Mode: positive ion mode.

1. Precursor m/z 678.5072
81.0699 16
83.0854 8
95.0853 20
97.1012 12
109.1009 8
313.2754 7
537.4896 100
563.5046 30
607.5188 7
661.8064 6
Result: Fragments: 537.4896 C34H65O4+, 97.1012 C7H13+, 95.0853 C7H11+, 81.0699 C6H9+. PE 31:0, C36H72NO8P, [M+H]+; phosphatidylethanolamine by its class-specific fragments. Eluted at 9.1 min.

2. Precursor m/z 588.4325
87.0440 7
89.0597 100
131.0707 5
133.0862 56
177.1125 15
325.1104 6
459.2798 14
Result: Fragments: 459.2798 C20H43O11+, 177.1125 C8H17O4+, 133.0862 C6H13O3+, 131.0707 C6H11O3+, 89.0597 C4H9O2+, 87.0440 C4H7O2+. C28H62NO11+; most likely C28H58O11 as [M+NH4]+. No structure assigned. Class: Organooxygen compounds. Estimated probability 0.97. Eluted at 9.2 min.
Ranked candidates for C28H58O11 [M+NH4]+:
- 35% CCCCCCCCOCCOCCOCCOCCOCCOCCOCCOCCOCCOCCO
- 7% CCCCC(CC)COCCOCCOCCOCCOCCOCCOCCOCCOCCOCCO
- 58% other

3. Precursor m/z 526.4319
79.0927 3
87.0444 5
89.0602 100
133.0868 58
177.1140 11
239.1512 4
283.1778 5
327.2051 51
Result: C27H60NO8+; most likely C27H56O8 as [M+NH4]+. No structure assigned. Class: Organooxygen compounds. Estimated probability 0.99. Eluted at 8.9 min.
Ranked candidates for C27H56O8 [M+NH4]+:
- 19% CCCCCCCCCCCCCOCCOCCOCCOCCOCCOCCOCCO
- 10% CCCCCCCCCCCC(C)OCCOCCOCCOCCOCCOCCOCCO (in silico)
- 71% other

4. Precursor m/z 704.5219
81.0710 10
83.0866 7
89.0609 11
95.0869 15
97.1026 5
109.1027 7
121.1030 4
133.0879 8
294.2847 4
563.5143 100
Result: The ion is C38H75NO8P+. Class: Glycerophospholipids. Estimated probability 0.91. Eluted at 9.0 min.

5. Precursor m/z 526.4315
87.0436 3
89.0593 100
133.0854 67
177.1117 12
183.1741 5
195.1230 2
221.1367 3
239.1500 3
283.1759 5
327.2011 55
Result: Fragments: 327.2011 C14H31O8+, 283.1759 C12H27O7+, 183.1741 C12H23O+. C27H60NO8+; most likely C27H56O8 as [M+NH4]+. No structure assigned. Class: Organooxygen compounds. Estimated probability 0.99. Eluted at 9.4 min.
Ranked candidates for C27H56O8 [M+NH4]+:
- 19% CCCCCCCCCCCCCOCCOCCOCCOCCOCCOCCOCCO
- 10% CCCCCCCCCCCC(C)OCCOCCOCCOCCOCCOCCOCCO (in silico)
- 71% other

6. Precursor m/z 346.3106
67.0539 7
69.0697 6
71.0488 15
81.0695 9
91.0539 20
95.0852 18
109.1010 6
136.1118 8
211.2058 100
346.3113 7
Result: Assigned ions: 211.2058 C14H27O+, 136.1118 C9H14N+, 95.0852 C7H11+, 91.0539 C7H7+, 81.0695 C6H9+, 71.0488 C4H7O+. C23H40NO+; most likely C23H40NO as [M]+. No structure assigned. Estimated probability 0.96. Eluted at 9.3 min.
Ranked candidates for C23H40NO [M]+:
- 17% CCCCCCCCCCC(=O)CCC[N+](C)(C)Cc1ccccc1 (in silico)
- 83% other

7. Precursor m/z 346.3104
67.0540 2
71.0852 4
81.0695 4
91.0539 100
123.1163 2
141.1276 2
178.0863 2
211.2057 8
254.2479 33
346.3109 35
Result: Fragment formulas: 254.2479 C16H32NO+, 211.2057 C14H27O+, 91.0539 C7H7+. C23H40NO+; most likely C23H40NO as [M]+. No structure assigned. Class: Benzene and substituted derivatives. Estimated probability 0.89. Eluted at 9.0 min.
Ranked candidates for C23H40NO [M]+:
- 6% CC(=O)CCCCCCCCCCCC[N+](C)(C)Cc1ccccc1
- 4% CCCCCCCCCCCC(=O)CC[N+](C)(C)Cc1ccccc1 (in silico)
- 3% CCCCCCCCC(=O)CCCCC[N+](C)(C)Cc1ccccc1 (in silico)
- 87% other

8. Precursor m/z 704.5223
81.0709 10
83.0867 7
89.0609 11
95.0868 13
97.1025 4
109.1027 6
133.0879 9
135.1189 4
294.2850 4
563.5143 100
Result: The ion is C38H75NO8P+. Class: Glycerophospholipids. Estimated probability 0.91. Eluted at 9.0 min.

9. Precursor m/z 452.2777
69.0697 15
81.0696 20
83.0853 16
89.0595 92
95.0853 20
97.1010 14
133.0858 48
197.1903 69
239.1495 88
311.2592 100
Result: Peaks explained: 311.2592 C19H35O3+, 197.1903 C13H25O+, 89.0595 C4H9O2+. LPE 16:1, C21H42NO7P, [M+H]+; lysophosphatidylethanolamine by its class-specific fragments. Eluted at 9.6 min.

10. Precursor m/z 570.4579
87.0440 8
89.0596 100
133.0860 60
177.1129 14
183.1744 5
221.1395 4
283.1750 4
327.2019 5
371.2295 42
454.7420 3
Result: Main product ions: 327.2019 C14H31O8+, 183.1744 C12H23O+, 177.1129 C8H17O4+, 133.0860 C6H13O3+, 89.0596 C4H9O2+, 87.0440 C4H7O2+. C29H64NO9+; most likely C29H60O9 as [M+NH4]+. No structure assigned. Class: Organooxygen compounds. Estimated probability 0.96. Eluted at 9.1 min.
Ranked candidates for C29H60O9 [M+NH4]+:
- 26% CCCCCCCCCCCC(C)OCCOCCOCCOCCOCCOCCOCCOCCO
- 14% CCCCCCCCCCCCCOCCOCCOCCOCCOCCOCCOCCOCCO
- 4% CCCCCCCCCCC(CC)OCCOCCOCCOCCOCCOCCOCCOCCO (in silico)
- 3% CCCCCCC(CCCCCC)OCCOCCOCCOCCOCCOCCOCCOCCO (in silico)
- 53% other

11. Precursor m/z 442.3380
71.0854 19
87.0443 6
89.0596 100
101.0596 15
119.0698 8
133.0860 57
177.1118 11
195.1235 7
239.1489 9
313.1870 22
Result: Fragments: 133.0860 C6H13O3+, 89.0596 C4H9O2+, 71.0854 C5H11+. C21H48NO8+; most likely C21H44O8 as [M+NH4]+. No structure assigned. Class: Glycerolipids. Estimated probability 0.98. Eluted at 8.9 min.
Ranked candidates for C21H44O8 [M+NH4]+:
- 15% CCCCC(CC)COCC(O)COCCOCCOCCOCCOCCO (in silico)
- 4% CCCCCCCCOCC(O)COCCOCCOCCOCCOCCO (in silico)
- 81% other

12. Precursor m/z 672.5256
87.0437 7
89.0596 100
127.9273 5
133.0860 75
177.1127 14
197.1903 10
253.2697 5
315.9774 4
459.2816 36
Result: Main product ions: 459.2816 C20H43O11+, 197.1903 C13H25O+, 177.1127 C8H17O4+, 133.0860 C6H13O3+, 89.0596 C4H9O2+, 87.0437 C4H7O2+. C34H74NO11+; most likely C34H70O11 as [M+NH4]+. No structure assigned. Class: Organooxygen compounds. Estimated probability 0.92. Eluted at 9.5 min.
Ranked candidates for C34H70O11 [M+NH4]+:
- 28% CCCCCCCCCCCCCCOCCOCCOCCOCCOCCOCCOCCOCCOCCOCCO
- 5% CCCCCCCCCCCCC(C)OCCOCCOCCOCCOCCOCCOCCOCCOCCOCCO (in silico)
- 67% other

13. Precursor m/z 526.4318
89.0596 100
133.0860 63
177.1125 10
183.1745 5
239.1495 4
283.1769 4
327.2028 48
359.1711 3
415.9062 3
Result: C27H60NO8+; most likely C27H56O8 as [M+NH4]+. No structure assigned. Class: Organooxygen compounds. Estimated probability 0.99. Eluted at 9.0 min.
Ranked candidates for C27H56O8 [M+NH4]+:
- 19% CCCCCCCCCCCCCOCCOCCOCCOCCOCCOCCOCCO
- 10% CCCCCCCCCCCC(C)OCCOCCOCCOCCOCCOCCOCCO (in silico)
- 71% other

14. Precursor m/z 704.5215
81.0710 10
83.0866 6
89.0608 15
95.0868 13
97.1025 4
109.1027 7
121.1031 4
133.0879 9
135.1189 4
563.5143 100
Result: The ion is C38H75NO8P+. Estimated probability 0.91. Eluted at 9.1 min.

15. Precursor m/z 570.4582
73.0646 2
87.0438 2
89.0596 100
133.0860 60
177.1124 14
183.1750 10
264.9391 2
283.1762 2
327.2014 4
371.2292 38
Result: Peaks explained: 327.2014 C14H31O8+, 183.1750 C12H23O+, 177.1124 C8H17O4+, 133.0860 C6H13O3+, 89.0596 C4H9O2+. C29H64NO9+; most likely C29H60O9 as [M+NH4]+. No structure assigned. Class: Organooxygen compounds. Estimated probability 0.96. Eluted at 9.2 min.
Ranked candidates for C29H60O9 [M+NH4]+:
- 26% CCCCCCCCCCCC(C)OCCOCCOCCOCCOCCOCCOCCOCCO
- 14% CCCCCCCCCCCCCOCCOCCOCCOCCOCCOCCOCCOCCO
- 4% CCCCCCCCCCC(CC)OCCOCCOCCOCCOCCOCCOCCOCCO (in silico)
- 3% CCCCCCC(CCCCCC)OCCOCCOCCOCCOCCOCCOCCOCCO (in silico)
- 53% other

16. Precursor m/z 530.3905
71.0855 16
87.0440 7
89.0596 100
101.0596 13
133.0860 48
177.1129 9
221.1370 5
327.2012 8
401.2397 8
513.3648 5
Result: C25H56NO10+; most likely C25H52O10 as [M+NH4]+. No structure assigned. Estimated probability 0.98. Eluted at 9.0 min.
Ranked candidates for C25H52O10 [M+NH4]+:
- 6% CCCCCCCCOCC(O)COCCOCCOCCOCCOCCOCCOCCO (in silico)
- 4% CCCCC(CC)COCC(O)COCCOCCOCCOCCOCCOCCOCCO (in silico)
- 90% other

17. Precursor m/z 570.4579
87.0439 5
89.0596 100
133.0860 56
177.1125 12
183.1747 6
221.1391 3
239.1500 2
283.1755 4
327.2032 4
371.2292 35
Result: Fragment formulas: 183.1747 C12H23O+, 177.1125 C8H17O4+, 133.0860 C6H13O3+, 89.0596 C4H9O2+. C29H64NO9+; most likely C29H60O9 as [M+NH4]+. No structure assigned. Estimated probability 0.96. Eluted at 9.6 min.
Ranked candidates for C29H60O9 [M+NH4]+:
- 26% CCCCCCCCCCCC(C)OCCOCCOCCOCCOCCOCCOCCOCCO
- 14% CCCCCCCCCCCCCOCCOCCOCCOCCOCCOCCOCCOCCO
- 4% CCCCCCCCCCC(CC)OCCOCCOCCOCCOCCOCCOCCOCCO (in silico)
- 3% CCCCCCC(CCCCCC)OCCOCCOCCOCCOCCOCCOCCOCCO (in silico)
- 53% other

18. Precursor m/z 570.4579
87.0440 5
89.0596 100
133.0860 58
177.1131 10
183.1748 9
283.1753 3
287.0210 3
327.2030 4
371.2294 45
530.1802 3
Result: Fragment formulas: 183.1748 C12H23O+, 133.0860 C6H13O3+, 89.0596 C4H9O2+, 87.0440 C4H7O2+. C29H64NO9+; most likely C29H60O9 as [M+NH4]+. No structure assigned. Class: Organooxygen compounds. Estimated probability 0.95. Eluted at 9.1 min.
Ranked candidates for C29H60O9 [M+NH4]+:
- 26% CCCCCCCCCCCC(C)OCCOCCOCCOCCOCCOCCOCCOCCO
- 14% CCCCCCCCCCCCCOCCOCCOCCOCCOCCOCCOCCOCCO
- 4% CCCCCCCCCCC(CC)OCCOCCOCCOCCOCCOCCOCCOCCO (in silico)
- 3% CCCCCCC(CCCCCC)OCCOCCOCCOCCOCCOCCOCCOCCO (in silico)
- 53% other

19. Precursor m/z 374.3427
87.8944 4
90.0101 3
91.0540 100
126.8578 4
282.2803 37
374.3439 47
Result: The ion is C25H44NO+. Estimated probability 0.99. Eluted at 9.0 min.

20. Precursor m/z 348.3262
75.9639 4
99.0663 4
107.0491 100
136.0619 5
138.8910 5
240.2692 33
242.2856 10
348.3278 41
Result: Peaks explained: 240.2692 C16H34N+, 107.0491 C7H7O+. The ion is C23H42NO+. Estimated probability 0.99. Eluted at 9.5 min.
Ranked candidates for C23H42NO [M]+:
- 8% CCCCCCCCCCCCCC[N+](C)(C)Cc1cccc(O)c1 (in silico)
- 4% CCCCCCCCCCCCCC[N+](C)(C)C(O)c1ccccc1 (in silico)
- 88% other

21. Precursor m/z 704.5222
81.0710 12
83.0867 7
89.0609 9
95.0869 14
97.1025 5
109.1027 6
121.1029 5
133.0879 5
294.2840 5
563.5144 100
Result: The ion is C38H75NO8P+. Class: Glycerophospholipids. Estimated probability 0.91. Eluted at 9.3 min.

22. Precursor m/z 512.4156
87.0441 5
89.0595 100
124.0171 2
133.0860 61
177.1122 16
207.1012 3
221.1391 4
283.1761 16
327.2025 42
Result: Fragments: 133.0860 C6H13O3+, 89.0595 C4H9O2+. C26H58NO8+; most likely C26H54O8 as [M+NH4]+. No structure assigned. Class: Organooxygen compounds. Estimated probability 0.96. Eluted at 9.4 min.
Ranked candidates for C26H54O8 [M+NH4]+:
- 30% Dodecylheptaglycol, CCCCCCCCCCCCOCCOCCOCCOCCOCCOCCOCCO
- 5% CCCCCCCCCCC(C)OCCOCCOCCOCCOCCOCCOCCO (in silico)
- 65% other

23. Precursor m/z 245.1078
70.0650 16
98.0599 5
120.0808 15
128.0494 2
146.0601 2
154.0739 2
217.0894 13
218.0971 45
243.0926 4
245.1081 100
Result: Peaks explained: 218.0971 C16H12N+, 128.0494 C9H6N+. C17H13N2+; most likely C17H12N2 as [M+H]+. No structure assigned. Estimated probability 0.97. Eluted at 9.2 min.

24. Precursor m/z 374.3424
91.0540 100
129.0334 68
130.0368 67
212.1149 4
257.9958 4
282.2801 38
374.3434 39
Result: Main product ions: 282.2801 C18H36NO+, 91.0540 C7H7+. The ion is C25H44NO+. Estimated probability 0.94. Eluted at 9.3 min.
Ranked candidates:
- 42% n-benzyloctadecanamide, CCCCCCCCCCCCCCCCCC(=O)NCc1ccccc1 as [M+H]+
- 3% benzyl-hexadecanoyl-dimethylazanium, CCCCCCCCCCCCCCCC(=O)[N+](C)(C)Cc1ccccc1 as [M]+
- 55% other

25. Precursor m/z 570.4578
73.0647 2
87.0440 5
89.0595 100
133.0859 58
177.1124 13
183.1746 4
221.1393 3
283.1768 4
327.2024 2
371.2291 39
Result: Fragment formulas: 177.1124 C8H17O4+, 133.0859 C6H13O3+, 89.0595 C4H9O2+, 87.0440 C4H7O2+. C29H64NO9+; most likely C29H60O9 as [M+NH4]+. No structure assigned. Class: Organooxygen compounds. Estimated probability 0.96. Eluted at 9.4 min.
Ranked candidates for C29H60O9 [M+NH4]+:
- 26% CCCCCCCCCCCC(C)OCCOCCOCCOCCOCCOCCOCCOCCO
- 14% CCCCCCCCCCCCCOCCOCCOCCOCCOCCOCCOCCOCCO
- 4% CCCCCCCCCCC(CC)OCCOCCOCCOCCOCCOCCOCCOCCO (in silico)
- 3% CCCCCCC(CCCCCC)OCCOCCOCCOCCOCCOCCOCCOCCO (in silico)
- 53% other

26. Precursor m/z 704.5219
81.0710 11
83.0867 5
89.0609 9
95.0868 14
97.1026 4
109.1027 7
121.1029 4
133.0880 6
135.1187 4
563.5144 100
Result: The ion is C38H75NO8P+. Class: Glycerophospholipids. Estimated probability 0.91. Eluted at 9.3 min.

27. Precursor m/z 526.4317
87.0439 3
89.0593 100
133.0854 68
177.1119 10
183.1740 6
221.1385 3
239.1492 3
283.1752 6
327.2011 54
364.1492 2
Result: C27H60NO8+; most likely C27H56O8 as [M+NH4]+. No structure assigned. Class: Organooxygen compounds. Estimated probability 0.99. Eluted at 9.6 min.
Ranked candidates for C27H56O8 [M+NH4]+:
- 19% CCCCCCCCCCCCCOCCOCCOCCOCCOCCOCCOCCO
- 10% CCCCCCCCCCCC(C)OCCOCCOCCOCCOCCOCCOCCO (in silico)
- 71% other

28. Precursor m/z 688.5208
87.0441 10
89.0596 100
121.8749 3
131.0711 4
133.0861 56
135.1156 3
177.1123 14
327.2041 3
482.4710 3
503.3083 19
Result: Assigned ions: 133.0861 C6H13O3+, 89.0596 C4H9O2+. C34H74NO12+; most likely C34H70O12 as [M+NH4]+. No structure assigned. Class: Organooxygen compounds. Estimated probability 0.89. Eluted at 9.6 min.
Ranked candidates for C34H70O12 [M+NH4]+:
- 36% CCCCCCCCCCCCOCCOCCOCCOCCOCCOCCOCCOCCOCCOCCOCCO
- 4% CCCCCCCCCCC(C)OCCOCCOCCOCCOCCOCCOCCOCCOCCOCCOCCO (in silico)
- 60% other

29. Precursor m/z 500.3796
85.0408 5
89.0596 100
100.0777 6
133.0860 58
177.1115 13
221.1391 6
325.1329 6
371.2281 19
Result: Peaks explained: 371.2281 C16H35O9+, 177.1115 C8H17O4+, 133.0860 C6H13O3+, 89.0596 C4H9O2+. C24H54NO9+; most likely C24H50O9 as [M+NH4]+. No structure assigned. Class: Organooxygen compounds. Estimated probability 0.97. Eluted at 9.2 min.
Ranked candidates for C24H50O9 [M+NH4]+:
- 47% CCCCCCCCOCCOCCOCCOCCOCCOCCOCCOCCO
- 5% CCCCC(CC)COCCOCCOCCOCCOCCOCCOCCOCCO
- 48% other

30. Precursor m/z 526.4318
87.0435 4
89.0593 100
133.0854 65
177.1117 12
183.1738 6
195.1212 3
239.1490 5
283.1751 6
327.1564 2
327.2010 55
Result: Assigned ions: 327.2010 C14H31O8+, 283.1751 C12H27O7+, 239.1490 C10H23O6+, 183.1738 C12H23O+, 87.0435 C4H7O2+. C27H60NO8+; most likely C27H56O8 as [M+NH4]+. No structure assigned. Estimated probability 0.99. Eluted at 9.5 min.
Ranked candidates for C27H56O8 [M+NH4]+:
- 19% CCCCCCCCCCCCCOCCOCCOCCOCCOCCOCCOCCO
- 10% CCCCCCCCCCCC(C)OCCOCCOCCOCCOCCOCCOCCO (in silico)
- 71% other

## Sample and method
Source: Escherichia coli
Mass spectrometer: Orbitrap ID-X
Sample metadata: method: Orbitrap ID-X LC-MS/MS; extract: methanol pellet extraction; medium: LB
Project: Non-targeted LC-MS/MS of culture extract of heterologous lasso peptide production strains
